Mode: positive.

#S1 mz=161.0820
161.0821 ; intensité 1000 C8H9N4+ (precursor) | 120.0558 ; intensité 884 C6H6N3+ loss of C2H3N | 93.0452 ; intensité 595 C5H5N2+ loss of C3H4N2 | 121.0642 ; intensité 266 | 96.0448 ; intensité 246 | 119.0605 ; intensité 205 C7H7N2+ loss of CH2N2 | 134.0713 ; intensité 179 C7H8N3+ loss of HCN | 95.0608 ; intensité 173 C5H7N2+ loss of C3H2N2 | 111.0556 ; intensité 110 | 79.0296 ; intensité 106 C4H3N2+ loss of C4H6N2 | 92.0499 ; intensité 99 C6H6N+ loss of C2H3N3 | 108.0559 ; intensité 67 C5H6N3+ loss of C3H3N | 107.0607 ; intensité 59 C6H7N2+ loss of C2H2N2 | 136.0504 ; intensité 49
The ion is C8H9N4+. (p = 1.00). Eluted at 0.0 min.

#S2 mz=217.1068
155.0702 ; intensité 1000 | 173.0808 ; intensité 673 C8H13O4+ loss of C2H4O | 217.1069 ; intensité 664 C10H17O5+ (precursor) | 111.0443 ; intensité 522 C6H7O2+ loss of C4H10O3 | 129.0547 ; intensité 204 C6H9O3+ loss of C4H8O2 | 83.0497 ; intensité 139 C5H7O+ loss of C5H10O4 | 101.0601 ; intensité 139 C5H9O2+ loss of C5H8O3 | 156.0736 ; intensité 104 | 199.0965 ; intensité 88 C10H15O4+ loss of H2O | 89.0602 ; intensité 71 C4H9O2+ loss of C6H8O3 | 174.0840 ; intensité 69 | 127.0754 ; intensité 53 C7H11O2+ loss of C3H6O3 | 87.0445 ; intensité 46 C4H7O2+ loss of C6H10O3 | 112.0476 ; intensité 44
The ion is C10H17O5+. May be an in-source fragment. (p = 0.99). Eluted at 0.0 min.

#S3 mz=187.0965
155.0702 ; intensité 1000 | 187.0965 ; intensité 724 C9H15O4+ (precursor) | 85.0289 ; intensité 561 C4H5O2+ loss of C5H10O2 | 99.0444 ; intensité 395 C5H7O2+ loss of C4H8O2 | 88.0230 ; intensité 386 | 111.0443 ; intensité 379 C6H7O2+ loss of C3H8O2 | 129.0546 ; intensité 213 C6H9O3+ loss of C3H6O | 83.0498 ; intensité 181 C5H7O+ loss of C4H8O3 | 145.0495 ; intensité 156 C6H9O4+ loss of C3H6 | 171.0678 ; intensité 131 C8H11O4+ loss of CH4 | 101.0602 ; intensité 125 C5H9O2+ loss of C4H6O2 | 156.0754 ; intensité 92 | 127.0769 ; intensité 90 C7H11O2+ loss of C2H4O2 | 83.0869 ; intensité 89 C6H11+ loss of C3H4O4
C9H15O4+; most likely C9H14O4 as [M+H]+. No structure assigned. (p = 0.72). Eluted at 0.1 min.
Chance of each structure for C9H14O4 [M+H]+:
- 4-(1-methoxyethoxy)-2,5-dimethylfuran-3-one, COC(C)OC1=C(C)OC(C)C1=O: 0.16
- none of these: 0.84

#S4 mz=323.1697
217.1068 ; intensité 1000 C10H17O5+ loss of C4H10O3 | 173.0807 ; intensité 563 C8H13O4+ loss of C6H14O4 | 155.0701 ; intensité 503 | 111.0443 ; intensité 224 C6H7O2+ | 218.1140 ; intensité 122 | 129.0562 ; intensité 97 C6H9O3+ loss of C8H18O5 | 199.0993 ; intensité 84 | 156.0753 ; intensité 63 | 174.0855 ; intensité 47
The ion is C14H27O8+. (p = 0.98). Eluted at 0.1 min.

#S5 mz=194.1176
194.1175 ; intensité 1000 C11H16NO2+ (precursor) | 135.0441 ; intensité 549 C8H7O2+ loss of C3H9N | 89.0602 ; intensité 154 | 170.9730 ; intensité 86 | 136.0475 ; intensité 52 | 133.0876 ; intensité 50 | 149.9614 ; intensité 45 | 188.9246 ; intensité 43 | 141.9721 ; intensité 43 | 142.9801 ; intensité 38 | 172.9775 ; intensité 33 | 107.0507 ; intensité 30 C7H7O+ loss of C4H9NO | 109.9602 ; intensité 26 | 172.9551 ; intensité 23
The ion is C11H16NO2+. (p = 0.99). Eluted at 0.2 min.

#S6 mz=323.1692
217.1069 ; intensité 1000 C10H17O5+ loss of C4H10O3 | 173.0808 ; intensité 576 C8H13O4+ loss of C6H14O4 | 155.0701 ; intensité 426 | 111.0444 ; intensité 284 C6H7O2+ | 218.1139 ; intensité 117 | 174.0871 ; intensité 84 | 261.1377 ; intensité 79 | 129.0566 ; intensité 66 C6H9O3+ loss of C8H18O5 | 156.0750 ; intensité 57
The ion is C14H27O8+. (p = 0.98). Eluted at 0.2 min.

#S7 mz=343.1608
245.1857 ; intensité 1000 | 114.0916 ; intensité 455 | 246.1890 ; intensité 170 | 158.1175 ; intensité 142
Unknown. Eluted at 0.4 min.

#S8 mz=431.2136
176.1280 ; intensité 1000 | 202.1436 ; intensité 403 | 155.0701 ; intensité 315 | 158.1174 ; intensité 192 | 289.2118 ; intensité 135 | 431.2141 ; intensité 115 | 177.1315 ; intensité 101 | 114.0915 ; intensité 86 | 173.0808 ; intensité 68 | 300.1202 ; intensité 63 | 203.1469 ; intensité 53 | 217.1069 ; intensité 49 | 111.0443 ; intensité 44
No confident match or formula. Eluted at 0.4 min.

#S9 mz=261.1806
114.0916 ; intensité 1000 C6H12NO+ loss of C6H13NO3 | 261.1807 ; intensité 693 C12H25N2O4+ (precursor) | 158.1175 ; intensité 418 C8H16NO2+ loss of C4H9NO2 | 115.0949 ; intensité 76 | 112.0760 ; intensité 62 C6H10NO+ loss of C6H15NO3 | 100.0760 ; intensité 45 C5H10NO+ loss of C7H15NO3 | 159.1210 ; intensité 44
C12H25N2O4+; most likely C12H24N2O4 as [M+H]+. No structure assigned. (p = 0.97). Eluted at 0.4 min.
Chance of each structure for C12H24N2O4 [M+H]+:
- [O-][N+]1(CCOCCN2CCOCC2)CCOCC1 (in silico): 0.12
- none of these: 0.88

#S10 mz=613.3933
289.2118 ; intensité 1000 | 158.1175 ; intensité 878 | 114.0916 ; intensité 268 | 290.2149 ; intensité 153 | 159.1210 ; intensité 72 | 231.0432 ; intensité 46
No annotation. Eluted at 0.4 min.

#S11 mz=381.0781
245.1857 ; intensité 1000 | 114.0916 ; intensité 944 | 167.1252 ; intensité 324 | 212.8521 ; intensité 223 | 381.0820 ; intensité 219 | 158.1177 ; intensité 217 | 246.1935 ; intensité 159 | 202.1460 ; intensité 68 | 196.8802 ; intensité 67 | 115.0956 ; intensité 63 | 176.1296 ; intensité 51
Not annotated. Eluted at 0.4 min.

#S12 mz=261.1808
114.0916 ; intensité 1000 C6H12NO+ loss of C6H13NO3 | 261.1807 ; intensité 788 C12H25N2O4+ (precursor) | 158.1175 ; intensité 427 C8H16NO2+ loss of C4H9NO2 | 115.0949 ; intensité 75 | 112.0760 ; intensité 62 C6H10NO+ loss of C6H15NO3 | 159.1210 ; intensité 46 | 100.0760 ; intensité 43 C5H10NO+ loss of C7H15NO3
C12H25N2O4+; most likely C12H24N2O4 as [M+H]+. No structure assigned. (p = 0.97). Eluted at 0.5 min.
Chance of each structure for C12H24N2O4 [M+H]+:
- [O-][N+]1(CCOCCN2CCOCC2)CCOCC1 (in silico): 0.12
- none of these: 0.88

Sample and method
Source: Homo sapiens
Acquired on: Q Exactive
Study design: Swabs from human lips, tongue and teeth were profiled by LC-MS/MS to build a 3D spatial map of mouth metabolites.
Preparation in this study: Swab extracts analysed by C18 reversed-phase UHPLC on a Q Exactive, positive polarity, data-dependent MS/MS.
Method: C18 RP-UHPLC, Q Exactive, positive mode
Material: mouth swab
Data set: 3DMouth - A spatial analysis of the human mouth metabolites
Keywords: Human, Swab, Mouth, Teeth
